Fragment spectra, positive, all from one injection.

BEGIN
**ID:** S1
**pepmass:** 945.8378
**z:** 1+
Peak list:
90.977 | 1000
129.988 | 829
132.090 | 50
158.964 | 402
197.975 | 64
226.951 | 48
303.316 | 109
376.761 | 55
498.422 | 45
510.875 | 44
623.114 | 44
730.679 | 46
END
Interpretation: Unknown. Retention 13.0 min.

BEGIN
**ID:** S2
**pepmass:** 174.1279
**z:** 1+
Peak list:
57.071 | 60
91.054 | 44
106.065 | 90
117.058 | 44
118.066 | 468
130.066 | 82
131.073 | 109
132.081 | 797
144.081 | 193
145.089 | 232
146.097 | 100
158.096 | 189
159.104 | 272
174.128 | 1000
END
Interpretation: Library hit: 2,2,4-Trimethyl-1,2-dihydroquinoline; C12H15N; [M+H]+; CC1=CC(C)(C)Nc2ccccc21. Stereochemistry is not determined. Belongs to Quinolines and derivatives. Retention 13.0 min.
Fragment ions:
m/z 57.071 C4H9+
m/z 91.054 C7H7+
m/z 106.065 C7H8N+
m/z 118.066 C8H8N+
m/z 130.066 C9H8N+
m/z 131.073 C9H9N+•
m/z 132.081 C9H10N+
m/z 144.081 C10H10N+
m/z 145.089 C10H11N+•
m/z 146.097 C10H12N+
m/z 158.096 C11H12N+
m/z 159.104 C11H13N+•
m/z 174.128 C12H16N+ precursor

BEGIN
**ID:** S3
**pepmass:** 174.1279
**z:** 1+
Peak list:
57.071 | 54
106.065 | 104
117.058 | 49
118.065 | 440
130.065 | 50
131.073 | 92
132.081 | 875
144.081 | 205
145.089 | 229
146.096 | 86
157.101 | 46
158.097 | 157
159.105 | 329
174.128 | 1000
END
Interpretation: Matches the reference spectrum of 2,2,4-Trimethyl-1,2-dihydroquinoline. Formula C12H15N, ion [M+H]+, structure CC1=CC(C)(C)Nc2ccccc21. A positional isomer or stereoisomer could give the same spectrum. Belongs to Quinolines and derivatives. Retention 13.1 min.
Fragment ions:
m/z 57.071 C4H9+
m/z 106.065 C7H8N+
m/z 118.065 C8H8N+
m/z 130.065 C9H8N+
m/z 131.073 C9H9N+•
m/z 132.081 C9H10N+
m/z 144.081 C10H10N+
m/z 145.089 C10H11N+•
m/z 146.096 C10H12N+
m/z 157.101 C12H13+
m/z 158.097 C11H12N+
m/z 159.105 C11H13N+•
m/z 174.128 C12H16N+ precursor

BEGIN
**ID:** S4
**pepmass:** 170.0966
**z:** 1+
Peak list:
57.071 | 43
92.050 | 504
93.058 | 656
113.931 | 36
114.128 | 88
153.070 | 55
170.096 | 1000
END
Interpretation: Composition C12H12N+; not identified further. Class: Benzene and substituted derivatives. (p = 1.00). Retention 13.2 min.
Fragment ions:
m/z 92.050 C6H6N+
m/z 93.058 C6H7N+•
m/z 153.070 C12H9+
m/z 170.096 C12H12N+ precursor

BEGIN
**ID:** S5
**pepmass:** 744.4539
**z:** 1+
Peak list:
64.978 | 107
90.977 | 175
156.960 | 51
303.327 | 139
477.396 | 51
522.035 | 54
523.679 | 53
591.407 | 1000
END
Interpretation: Not annotated. Retention 13.2 min.

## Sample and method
MS platform: Q Exactive HF
Preparation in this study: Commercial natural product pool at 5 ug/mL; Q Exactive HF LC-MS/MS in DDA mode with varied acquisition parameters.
Material: commercial natural products pool
Dose: 5 ug/mL
Method: DDA, NCE 50
Data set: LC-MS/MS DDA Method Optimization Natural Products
Keywords: Natural compounds, Parameters, DDA
Accession: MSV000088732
